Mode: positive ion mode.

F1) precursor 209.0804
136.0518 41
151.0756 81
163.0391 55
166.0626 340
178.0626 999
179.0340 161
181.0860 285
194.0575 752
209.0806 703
Composition C11H13O4+; not identified further. Estimated probability 0.99. It comes off at 2.0 min.
Peak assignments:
- 209.0806 C11H13O4+ precursor
- 194.0575 C10H10O4+•
- 181.0860 C10H13O3+ (CO lost)
- 179.0340 C9H7O4+ (C2H6 lost)
- 178.0626 C10H10O3+•
- 166.0626 C9H10O3+•
- 163.0391 C9H7O3+ (C2H6O lost)
- 151.0756 C9H11O2+ (C2H2O2 lost)

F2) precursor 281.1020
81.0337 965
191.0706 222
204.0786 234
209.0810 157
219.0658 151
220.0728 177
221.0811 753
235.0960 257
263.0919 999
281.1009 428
Composition C14H17O6+; not identified further. Estimated probability 0.99. It comes off at 2.1 min.
Peak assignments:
- 281.1009 C14H17O6+ precursor
- 263.0919 C14H15O5+ (H2O lost)
- 235.0960 C13H15O4+ (CH2O2 lost)
- 221.0811 C12H13O4+ (C2H4O2 lost)
- 220.0728 C12H12O4+•
- 219.0658 C12H11O4+ (C2H6O2 lost)
- 209.0810 C11H13O4+ (C3H4O2 lost)
- 204.0786 C12H12O3+•
- 191.0706 C11H11O3+ (C3H6O3 lost)
- 81.0337 C5H5O+

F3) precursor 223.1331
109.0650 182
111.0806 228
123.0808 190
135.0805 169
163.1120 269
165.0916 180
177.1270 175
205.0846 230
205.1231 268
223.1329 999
Composition C13H19O3+; not identified further. Estimated probability 0.94. It comes off at 2.2 min.
Peak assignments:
- 223.1329 C13H19O3+ precursor
- 205.1231 C13H17O2+ (H2O lost)
- 177.1270 C12H17O+ (CH2O2 lost)
- 165.0916 C10H13O2+ (C3H6O lost)
- 163.1120 C11H15O+ (C2H4O2 lost)
- 135.0805 C9H11O+ (C4H8O2 lost)
- 123.0808 C8H11O+ (C5H8O2 lost)
- 111.0806 C7H11O+ (C6H8O2 lost)
- 109.0650 C7H9O+ (C6H10O2 lost)

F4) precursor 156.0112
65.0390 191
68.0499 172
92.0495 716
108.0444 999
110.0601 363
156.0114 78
Sulfanilic acid, Nc1ccc(S(=O)(=O)O)cc1; C6H7NO3S, [M+H-H2O]+. No standard was run. Estimated probability 0.99. It comes off at 2.2 min.
Possible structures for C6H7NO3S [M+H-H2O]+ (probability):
- Sulfanilic acid, Nc1ccc(S(=O)(=O)O)cc1 99%
- not listed 1%
Peak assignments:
- 156.0114 C6H6NO2S+ precursor
- 108.0444 C6H6NO+ (OS lost)
- 92.0495 C6H6N+ (*c1ccc(N)cc1)
- 68.0499 C4H6N+ (C2O2S lost)
- 65.0390 C5H5+ (CHNO2S lost)

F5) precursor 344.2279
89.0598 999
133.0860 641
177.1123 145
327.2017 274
heptaethylene glycol, OCCOCCOCCOCCOCCOCCOCCO; C14H30O8, [M+NH4]+. No standard was run. Class: Organooxygen compounds. Estimated probability 0.96. It comes off at 2.0 min.
Possible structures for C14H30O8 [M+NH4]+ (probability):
- heptaethylene glycol, OCCOCCOCCOCCOCCOCCOCCO 96%
- not listed 4%
Peak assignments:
- 327.2017 C14H31O8+ (NH3 lost)
- 177.1123 C8H17O4+ (*CCOCCOCCOCCO)
- 133.0860 C6H13O3+ (*CCOCCOCCO)
- 89.0598 C4H9O2+ (*CCOCCO)

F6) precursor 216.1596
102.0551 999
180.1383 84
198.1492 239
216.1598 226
C11H22NO3+; most likely C11H21NO3 as [M+H]+. No structure assigned. Estimated probability 0.71. It comes off at 2.1 min.
Peak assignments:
- 216.1598 C11H22NO3+ precursor
- 198.1492 C11H20NO2+ (H2O lost)
- 180.1383 C11H18NO+ (2 H2O lost)
- 102.0551 C4H8NO2+ (C7H14O lost)

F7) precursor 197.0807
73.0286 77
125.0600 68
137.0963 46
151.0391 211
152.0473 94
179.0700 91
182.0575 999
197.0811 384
Composition C10H13O4+; not identified further. Estimated probability 1.00. It comes off at 2.1 min.
Peak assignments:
- 197.0811 C10H13O4+ precursor
- 182.0575 C9H10O4+•
- 179.0700 C10H11O3+ (H2O lost)
- 151.0391 C8H7O3+ (C2H6O lost)
- 125.0600 C7H9O2+ (C3H4O2 lost)
- 73.0286 C3H5O2+ (C7H8O2 lost)

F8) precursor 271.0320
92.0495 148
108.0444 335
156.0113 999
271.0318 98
Level 2: sulfamethizole | C9H10N4O2S2 | [M+H]+ | Cc1nnc(NS(=O)(=O)c2ccc(N)cc2)s1. It comes off at 2.2 min.
Peak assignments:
- 271.0318 C9H11N4O2S2+ precursor
- 156.0113 C6H6NO2S+ (*S(=O)(=O)c1ccc(N)cc1)
- 108.0444 C6H6NO+ (C3H5N3OS2 lost)
- 92.0495 C6H6N+ (*c1ccc(N)cc1)

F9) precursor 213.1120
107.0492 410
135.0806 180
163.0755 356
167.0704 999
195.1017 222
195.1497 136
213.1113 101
Composition C11H17O4+; not identified further. Estimated probability 1.00. It comes off at 2.0 min.
Peak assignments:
- 213.1113 C11H17O4+ precursor
- 195.1017 C11H15O3+ (H2O lost)
- 167.0704 C9H11O3+ (C2H6O lost)
- 163.0755 C10H11O2+ (CH6O2 lost)
- 135.0806 C9H11O+ (C2H6O3 lost)
- 107.0492 C7H7O+ (C4H10O3 lost)

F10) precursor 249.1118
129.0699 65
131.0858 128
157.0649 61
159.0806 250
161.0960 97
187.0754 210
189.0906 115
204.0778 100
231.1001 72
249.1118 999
Composition C14H17O4+; not identified further. Estimated probability 1.00. It comes off at 2.2 min.
Peak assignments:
- 249.1118 C14H17O4+ precursor
- 204.0778 C12H12O3+•
- 189.0906 C12H13O2+ (C2H4O2 lost)
- 187.0754 C12H11O2+ (C2H6O2 lost)
- 161.0960 C11H13O+ (C3H4O3 lost)
- 159.0806 C11H11O+ (C3H6O3 lost)
- 157.0649 C11H9O+ (C3H8O3 lost)
- 131.0858 C10H11+ (C4H6O4 lost)
- 129.0699 C10H9+ (C4H8O4 lost)

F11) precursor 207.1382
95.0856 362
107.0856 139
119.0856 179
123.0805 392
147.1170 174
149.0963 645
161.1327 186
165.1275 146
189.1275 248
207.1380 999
Composition C13H19O2+; not identified further. Estimated probability 1.00. It comes off at 2.2 min.
Possible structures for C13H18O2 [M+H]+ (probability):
- 4-Oxo-b-ionone, CC(=O)C=CC1=C(C)C(=O)CCC1(C)C 8%
- 3,5,5-trimethyl-4-[(E)-3-oxobut-1-enyl]cyclohex-2-en-1-one, CC(=O)C=CC1C(C)=CC(=O)CC1(C)C 5%
- not listed 87%
Peak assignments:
- 207.1380 C13H19O2+ precursor
- 189.1275 C13H17O+ (H2O lost)
- 165.1275 C11H17O+ (C2H2O lost)
- 161.1327 C12H17+ (CH2O2 lost)
- 149.0963 C10H13O+ (C3H6O lost)
- 147.1170 C11H15+ (C2H4O2 lost)
- 123.0805 C8H11O+ (C5H8O lost)
- 119.0856 C9H11+ (C4H8O2 lost)
- 107.0856 C8H11+ (C5H8O2 lost)
- 95.0856 C7H11+ (C6H8O2 lost)

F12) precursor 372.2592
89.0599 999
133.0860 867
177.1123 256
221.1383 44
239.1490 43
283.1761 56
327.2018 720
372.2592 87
C16H38NO8+; most likely C16H34O8 as [M+NH4]+. No structure assigned. Class: Organooxygen compounds. Estimated probability 0.95. It comes off at 2.0 min.
Possible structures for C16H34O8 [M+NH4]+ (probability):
- CCOCCOCCOCCOCCOCCOCCOCCO 20%
- not listed 80%
Peak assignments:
- 372.2592 C16H38NO8+ precursor
- 327.2018 C14H31O8+ (C2H7N lost)
- 283.1761 C12H27O7+ (C4H11NO lost)
- 239.1490 C10H23O6+ (C6H15NO2 lost)
- 177.1123 C8H17O4+ (C8H21NO4 lost)
- 133.0860 C6H13O3+
- 89.0599 C4H9O2+

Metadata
Species: Homo sapiens
Acquired on: Q Exactive
Time: day 2
Material: skin swab
Clinical group: Staphylococcus aureus device infection
Method: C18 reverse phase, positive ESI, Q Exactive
Extract: ethanol-water (1:1)
Treatment: bacteriophage therapy with antibiotics
Title: Bacteriophage
